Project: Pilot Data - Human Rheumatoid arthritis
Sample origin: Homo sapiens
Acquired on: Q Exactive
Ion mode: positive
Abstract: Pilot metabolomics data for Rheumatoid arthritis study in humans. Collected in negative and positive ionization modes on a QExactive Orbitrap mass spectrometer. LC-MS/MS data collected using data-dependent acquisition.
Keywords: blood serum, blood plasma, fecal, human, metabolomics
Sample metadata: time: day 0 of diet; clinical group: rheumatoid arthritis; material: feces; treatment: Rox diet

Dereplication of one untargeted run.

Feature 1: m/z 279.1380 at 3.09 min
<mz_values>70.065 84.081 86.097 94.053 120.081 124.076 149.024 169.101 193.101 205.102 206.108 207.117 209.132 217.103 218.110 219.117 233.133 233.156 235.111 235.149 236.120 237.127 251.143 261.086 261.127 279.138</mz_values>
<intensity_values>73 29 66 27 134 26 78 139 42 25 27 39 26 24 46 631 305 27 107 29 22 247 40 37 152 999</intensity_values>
Precursor ion composition C19H19O2+; no structure assigned.
Peak assignments: 279.138: C19H19O2+ precursor; 261.127: C19H17O+ loss of H2O; 251.143: C18H19O+ loss of CO; 237.127: C17H17O+ loss of C2H2O; 235.149: C18H19+ loss of CO2; 235.111: C17H15O+ loss of C2H4O; 233.133: C18H17+ loss of CH2O2; 219.117: C17H15+ loss of C2H4O2; 209.132: C16H17+ loss of C3H2O2; 207.117: C16H15+ loss of C3H4O2; 193.101: C15H13+ loss of C4H6O2; 169.101: C13H13+

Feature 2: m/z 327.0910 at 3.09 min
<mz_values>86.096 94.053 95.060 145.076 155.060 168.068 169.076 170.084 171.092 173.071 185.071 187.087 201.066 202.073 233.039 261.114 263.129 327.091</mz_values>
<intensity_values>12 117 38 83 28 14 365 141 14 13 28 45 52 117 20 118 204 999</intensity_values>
Ion C16H15N4O2S+, likely [M+H]+ of C16H14N4O2S; structure open.
Peak assignments: 327.091: C16H15N4O2S+ precursor; 263.129: C16H15N4+ loss of O2S; 261.114: C16H13N4+ loss of H2O2S; 233.039: C11H9N2O2S+ loss of C5H6N2; 201.066: C11H9N2O2+; 187.087: C11H11N2O+; 185.071: C11H9N2O+; 170.084: C11H10N2+•; 145.076: C9H9N2+; 95.060: C5H7N2+; 94.053: C5H6N2+•

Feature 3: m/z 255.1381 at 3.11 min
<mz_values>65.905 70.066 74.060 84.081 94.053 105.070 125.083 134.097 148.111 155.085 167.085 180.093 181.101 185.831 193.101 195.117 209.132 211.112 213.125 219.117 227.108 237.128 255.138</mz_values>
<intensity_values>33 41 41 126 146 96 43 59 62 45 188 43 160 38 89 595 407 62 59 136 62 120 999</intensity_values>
Formula only (level 4): ion C17H19O2+; adduct uncertain.
Peak assignments: 255.138: C17H19O2+ precursor; 237.128: C17H17O+ loss of H2O; 219.117: C17H15+ loss of 2 H2O; 211.112: C15H15O+ loss of C2H4O; 209.132: C16H17+ loss of CH2O2; 195.117: C15H15+ loss of C2H4O2; 193.101: C15H13+ loss of C2H6O2; 181.101: C14H13+ loss of C3H6O2; 167.085: C13H11+ loss of C4H8O2; 155.085: C12H11+; 105.070: C8H9+

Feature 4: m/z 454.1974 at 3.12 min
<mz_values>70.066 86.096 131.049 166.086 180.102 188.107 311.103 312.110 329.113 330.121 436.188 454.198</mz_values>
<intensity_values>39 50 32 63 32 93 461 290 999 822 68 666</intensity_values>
Formula C24H27N3O6 ([M+H]+), rings plus double bonds: 13. No structure assigned.
Peak assignments: 454.198: C24H28N3O6+ precursor; 436.188: C24H26N3O5+ loss of H2O; 330.121: C17H18N2O5+•; 329.113: C17H17N2O5+; 312.110: C17H16N2O4+•; 311.103: C17H15N2O4+; 188.107: C12H14NO+; 166.086: C9H12NO2+; 86.096: C5H12N+

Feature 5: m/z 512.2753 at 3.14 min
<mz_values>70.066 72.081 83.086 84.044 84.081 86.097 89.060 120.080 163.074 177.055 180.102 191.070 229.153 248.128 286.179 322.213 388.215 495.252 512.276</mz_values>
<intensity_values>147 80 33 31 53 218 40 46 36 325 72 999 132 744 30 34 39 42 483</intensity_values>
Ion formula C28H38N3O6+; adduct and structure open.
Peak assignments: 512.276: C28H38N3O6+ precursor; 248.128: C14H18NO3+; 191.070: C11H11O3+; 180.102: C10H14NO2+; 177.055: C10H9O3+; 120.080: C8H10N+; 86.097: C5H12N+; 84.081: C5H10N+; 72.081: C4H10N+; 70.066: C4H8N+

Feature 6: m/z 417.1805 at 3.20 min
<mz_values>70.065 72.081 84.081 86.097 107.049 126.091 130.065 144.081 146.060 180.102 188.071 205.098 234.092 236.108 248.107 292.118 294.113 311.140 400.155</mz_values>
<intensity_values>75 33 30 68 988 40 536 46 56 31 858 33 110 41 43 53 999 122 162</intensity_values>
Ion C25H25N2O4+, likely [M+H]+ of C25H24N2O4; structure open.
Peak assignments: 400.155: C25H22NO4+ loss of NH3; 311.140: C18H19N2O3+; 294.113: C18H16NO3+; 248.107: C17H14NO+; 236.108: C16H14NO+; 234.092: C16H12NO+; 188.071: C11H10NO2+; 146.060: C9H8NO+; 144.081: C10H10N+; 130.065: C9H8N+; 107.049: C7H7O+; 86.097: C5H12N+; 70.065: C4H8N+

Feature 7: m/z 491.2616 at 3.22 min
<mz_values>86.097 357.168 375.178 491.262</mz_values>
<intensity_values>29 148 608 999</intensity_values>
Ion C25H40NaO8+, likely [M+Na]+ of C25H40O8; structure open.
Peak assignments: 491.262: C25H40NaO8+ precursor; 375.178: C19H28NaO6+; 357.168: C19H26NaO5+

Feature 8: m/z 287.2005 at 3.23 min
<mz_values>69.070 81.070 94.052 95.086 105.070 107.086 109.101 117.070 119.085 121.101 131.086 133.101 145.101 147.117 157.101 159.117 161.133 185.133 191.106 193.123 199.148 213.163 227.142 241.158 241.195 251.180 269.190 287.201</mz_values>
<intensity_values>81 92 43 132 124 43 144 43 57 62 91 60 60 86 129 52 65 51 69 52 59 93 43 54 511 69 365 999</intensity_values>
Ion formula C19H27O2+; adduct and structure open.
Peak assignments: 287.201: C19H27O2+ precursor; 269.190: C19H25O+ loss of H2O; 251.180: C19H23+ loss of 2 H2O; 241.195: C18H25+ loss of CH2O2; 241.158: C17H21O+ loss of C2H6O; 213.163: C16H21+ loss of C3H6O2; 199.148: C15H19+ loss of C4H8O2; 193.123: C12H17O2+ loss of C7H10; 191.106: C12H15O2+ loss of C7H12; 185.133: C14H17+; 161.133: C12H17+; 159.117: C12H15+; 157.101: C12H13+; 147.117: C11H15+; 145.101: C11H13+; 133.101: C10H13+; 131.086: C10H11+; 121.101: C9H13+; 119.085: C9H11+; 117.070: C9H9+; 109.101: C8H13+; 107.086: C8H11+; 105.070: C8H9+; 95.086: C7H11+; 81.070: C6H9+; 69.070: C5H9+

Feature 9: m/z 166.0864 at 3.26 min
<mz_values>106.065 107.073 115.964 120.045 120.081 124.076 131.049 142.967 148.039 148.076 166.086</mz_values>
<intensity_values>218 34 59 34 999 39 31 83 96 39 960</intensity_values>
Ion formula C9H12NO2+; adduct and structure open.
Peak assignments: 166.086: C9H12NO2+ precursor; 120.081: C8H10N+ loss of CH2O2; 106.065: C7H8N+ loss of C2H4O2

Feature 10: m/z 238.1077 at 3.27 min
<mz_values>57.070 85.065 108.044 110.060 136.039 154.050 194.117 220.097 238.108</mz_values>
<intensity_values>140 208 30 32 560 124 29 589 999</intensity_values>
Ion C12H16NO4+, likely [M+H]+ of C12H15NO4; structure open. Likely class: Benzene and substituted derivatives.
Peak assignments: 238.108: C12H16NO4+ precursor; 220.097: C12H14NO3+ loss of H2O; 194.117: C11H16NO2+ loss of CO2; 154.050: C7H8NO3+ loss of C5H8O; 136.039: C7H6NO2+; 110.060: C6H8NO+; 108.044: C6H6NO+; 85.065: C5H9O+; 57.070: C4H9+
Structure candidates for C12H15NO4 [M+H]+, most likely first: 19% 2-hydroxy-5-(pentanoylamino)benzoic acid, CCCCC(=O)Nc1ccc(O)c(C(=O)O)c1 (in silico); 81% not listed

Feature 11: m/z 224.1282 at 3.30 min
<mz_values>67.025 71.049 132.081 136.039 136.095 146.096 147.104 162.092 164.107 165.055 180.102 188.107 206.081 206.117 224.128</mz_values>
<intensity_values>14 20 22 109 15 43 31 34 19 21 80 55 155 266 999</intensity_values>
Ion formula C12H18NO3+; adduct and structure open.
Peak assignments: 224.128: C12H18NO3+ precursor; 206.117: C12H16NO2+ loss of H2O; 188.107: C12H14NO+ loss of 2 H2O; 180.102: C10H14NO2+ loss of C2H4O; 165.055: C9H9O3+ loss of C3H9N; 164.107: C10H14NO+ loss of C2H4O2; 162.092: C10H12NO+ loss of C2H6O2; 147.104: C10H13N+•; 146.096: C10H12N+ loss of C2H6O3; 136.039: C7H6NO2+ loss of C5H12O; 132.081: C9H10N+ loss of C3H8O3; 71.049: C4H7O+

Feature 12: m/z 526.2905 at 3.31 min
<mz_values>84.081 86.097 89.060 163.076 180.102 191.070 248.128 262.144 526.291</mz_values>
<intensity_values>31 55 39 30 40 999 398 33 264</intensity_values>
Ion formula C29H40N3O6+; adduct and structure open.
Peak assignments: 526.291: C29H40N3O6+ precursor; 248.128: C14H18NO3+; 191.070: C11H11O3+; 86.097: C5H12N+

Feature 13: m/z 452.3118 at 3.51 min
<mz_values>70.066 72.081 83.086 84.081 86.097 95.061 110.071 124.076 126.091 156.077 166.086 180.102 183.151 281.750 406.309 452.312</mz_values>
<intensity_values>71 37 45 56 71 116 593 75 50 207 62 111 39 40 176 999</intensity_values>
Ion C24H42N3O5+, likely [M+H]+ of C24H41N3O5; structure open.
Peak assignments: 452.312: C24H42N3O5+ precursor; 180.102: C10H14NO2+; 166.086: C9H12NO2+; 156.077: C6H10N3O2+; 126.091: C7H12NO+; 124.076: C7H10NO+; 110.071: C5H8N3+; 95.061: C5H7N2+; 86.097: C5H12N+; 84.081: C5H10N+; 83.086: C6H11+; 72.081: C4H10N+; 70.066: C4H8N+
Structure candidates for C24H41N3O5 [M+H]+, most likely first: 8% O=C(CCCCCCCC1OC1CCCCCCCCO)NC(Cc1cnc[nH]1)C(=O)O (in silico); 8% O=C(O)CCCCCCCCCCCCCCCCC(=O)NC(Cc1cnc[nH]1)C(=O)O (in silico); 84% not listed

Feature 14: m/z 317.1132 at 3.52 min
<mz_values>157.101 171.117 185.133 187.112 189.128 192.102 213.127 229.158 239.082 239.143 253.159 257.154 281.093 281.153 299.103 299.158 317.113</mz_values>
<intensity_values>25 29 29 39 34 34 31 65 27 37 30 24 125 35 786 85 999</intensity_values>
Ion C16H17N2O5+, likely [M+H]+ of C16H16N2O5; structure open.
Peak assignments: 317.113: C16H17N2O5+ precursor; 299.103: C16H15N2O4+ loss of H2O; 281.093: C16H13N2O3+ loss of 2 H2O; 192.102: C11H14NO2+; 189.128: C13H17O+; 187.112: C13H15O+

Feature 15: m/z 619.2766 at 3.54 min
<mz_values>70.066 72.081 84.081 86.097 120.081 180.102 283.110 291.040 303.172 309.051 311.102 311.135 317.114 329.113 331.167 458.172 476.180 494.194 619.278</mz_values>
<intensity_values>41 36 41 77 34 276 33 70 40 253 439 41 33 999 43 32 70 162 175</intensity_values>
Ion C33H39N4O8+, likely [M+H]+ of C33H38N4O8; structure open. Likely class: Tetrapyrroles and derivatives.
Peak assignments: 619.278: C33H39N4O8+ precursor; 329.113: C17H17N2O5+; 311.135: C13H19N4O5+; 311.102: C17H15N2O4+; 309.051: C16H9N2O5+; 180.102: C10H14NO2+; 86.097: C5H12N+; 84.081: C5H10N+; 70.066: C4H8N+

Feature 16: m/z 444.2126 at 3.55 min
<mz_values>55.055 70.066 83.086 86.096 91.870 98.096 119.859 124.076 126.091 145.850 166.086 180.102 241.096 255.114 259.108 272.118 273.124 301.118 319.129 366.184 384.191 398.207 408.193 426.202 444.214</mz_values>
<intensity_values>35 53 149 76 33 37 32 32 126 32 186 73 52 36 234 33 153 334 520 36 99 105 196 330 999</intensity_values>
Ion C23H30N3O6+, likely [M+H]+ of C23H29N3O6; structure open.
Peak assignments: 444.214: C23H30N3O6+ precursor; 426.202: C23H28N3O5+ loss of H2O; 408.193: C23H26N3O4+ loss of 2 H2O; 398.207: C22H28N3O4+ loss of CH2O2; 384.191: C21H26N3O4+ loss of C2H4O2; 319.129: C16H19N2O5+; 301.118: C16H17N2O4+; 273.124: C15H17N2O3+; 259.108: C14H15N2O3+; 241.096: C14H13N2O2+; 180.102: C10H14NO2+; 166.086: C9H12NO2+; 126.091: C7H12NO+; 124.076: C7H10NO+; 98.096: C6H12N+; 86.096: C5H12N+; 83.086: C6H11+; 70.066: C4H8N+; 55.055: C4H7+

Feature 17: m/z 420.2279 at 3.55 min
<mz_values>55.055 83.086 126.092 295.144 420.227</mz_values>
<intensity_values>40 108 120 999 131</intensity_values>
Ion formula probably C25H30N3O3+.
Peak assignments: 420.227: C25H30N3O3+ precursor; 295.144: C18H19N2O2+; 126.092: C7H12NO+; 83.086: C6H11+; 55.055: C4H7+

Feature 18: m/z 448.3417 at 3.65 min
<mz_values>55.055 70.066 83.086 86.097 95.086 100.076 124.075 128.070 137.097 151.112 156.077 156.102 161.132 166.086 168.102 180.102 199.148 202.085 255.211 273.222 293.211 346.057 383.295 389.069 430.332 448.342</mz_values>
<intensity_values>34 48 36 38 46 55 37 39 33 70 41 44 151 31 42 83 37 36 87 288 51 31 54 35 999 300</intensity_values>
Ion formula C27H46NO4+; adduct and structure open. Likely class: Steroids and steroid derivatives.
Peak assignments: 448.342: C27H46NO4+ precursor; 430.332: C27H44NO3+ loss of H2O; 383.295: C26H39O2+ loss of CH7NO2; 293.211: C18H29O3+; 273.222: C19H29O+; 255.211: C19H27+; 180.102: C10H14NO2+; 168.102: C9H14NO2+; 161.132: C12H17+; 156.102: C8H14NO2+; 151.112: C10H15O+; 100.076: C5H10NO+; 95.086: C7H11+; 70.066: C4H8N+

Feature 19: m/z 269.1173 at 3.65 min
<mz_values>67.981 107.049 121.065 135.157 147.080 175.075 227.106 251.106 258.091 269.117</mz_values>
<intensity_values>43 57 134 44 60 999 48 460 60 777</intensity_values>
Ion formula C17H17O3+; adduct and structure open.
Peak assignments: 269.117: C17H17O3+ precursor; 251.106: C17H15O2+ loss of H2O; 227.106: C15H15O2+ loss of C2H2O; 175.075: C11H11O2+ loss of C6H6O; 147.080: C10H11O+; 121.065: C8H9O+; 107.049: C7H7O+

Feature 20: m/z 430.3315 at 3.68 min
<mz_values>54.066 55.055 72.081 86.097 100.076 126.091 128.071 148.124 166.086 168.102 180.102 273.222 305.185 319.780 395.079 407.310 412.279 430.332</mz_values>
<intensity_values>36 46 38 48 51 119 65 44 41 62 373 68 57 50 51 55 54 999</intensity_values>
Ion formula C27H44NO3+; adduct and structure open.
Peak assignments: 430.332: C27H44NO3+ precursor; 273.222: C19H29O+; 180.102: C10H14NO2+; 168.102: C9H14NO2+; 166.086: C9H12NO2+; 128.071: C6H10NO2+; 126.091: C7H12NO+; 100.076: C5H10NO+; 86.097: C5H12N+; 72.081: C4H10N+; 55.055: C4H7+

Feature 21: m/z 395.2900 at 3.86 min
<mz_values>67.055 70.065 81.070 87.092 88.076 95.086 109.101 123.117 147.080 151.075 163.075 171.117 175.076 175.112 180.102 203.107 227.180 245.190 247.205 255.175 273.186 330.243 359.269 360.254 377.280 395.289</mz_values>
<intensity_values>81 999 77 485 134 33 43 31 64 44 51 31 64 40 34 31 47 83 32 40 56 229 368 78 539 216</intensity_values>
Ion C22H39N2O4+, likely [M+H]+ of C22H38N2O4; structure open.
Peak assignments: 395.289: C22H39N2O4+ precursor; 377.280: C22H37N2O3+ loss of H2O; 360.254: C22H34NO3+ loss of H2O + NH3; 359.269: C22H35N2O2+ loss of 2 H2O; 330.243: C21H32NO2+ loss of CH7NO2; 245.190: C17H25O+; 175.076: C11H11O2+; 163.075: C10H11O2+; 151.075: C9H11O2+; 147.080: C10H11O+; 109.101: C8H13+; 88.076: C4H10NO+; 87.092: C4H11N2+; 81.070: C6H9+; 70.065: C4H8N+; 67.055: C5H7+

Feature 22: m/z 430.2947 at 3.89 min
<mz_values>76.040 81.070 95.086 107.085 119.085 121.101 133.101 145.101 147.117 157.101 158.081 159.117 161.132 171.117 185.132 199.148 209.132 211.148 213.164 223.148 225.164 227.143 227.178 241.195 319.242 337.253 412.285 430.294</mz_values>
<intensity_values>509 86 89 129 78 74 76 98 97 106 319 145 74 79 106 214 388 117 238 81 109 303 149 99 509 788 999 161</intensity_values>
Ion formula C26H40NO4+; adduct and structure open. Likely class: Steroids and steroid derivatives.
Peak assignments: 430.294: C26H40NO4+ precursor; 412.285: C26H38NO3+ loss of H2O; 337.253: C24H33O+ loss of C2H7NO3; 319.242: C24H31+; 241.195: C18H25+; 227.143: C16H19O+; 225.164: C17H21+; 223.148: C17H19+; 213.164: C16H21+; 211.148: C16H19+; 209.132: C16H17+; 199.148: C15H19+; 185.132: C14H17+; 171.117: C13H15+; 161.132: C12H17+; 159.117: C12H15+; 158.081: C7H12NO3+; 157.101: C12H13+; 147.117: C11H15+; 145.101: C11H13+; 133.101: C10H13+; 121.101: C9H13+; 119.085: C9H11+; 107.085: C8H11+; 95.086: C7H11+; 81.070: C6H9+; 76.040: C2H6NO2+
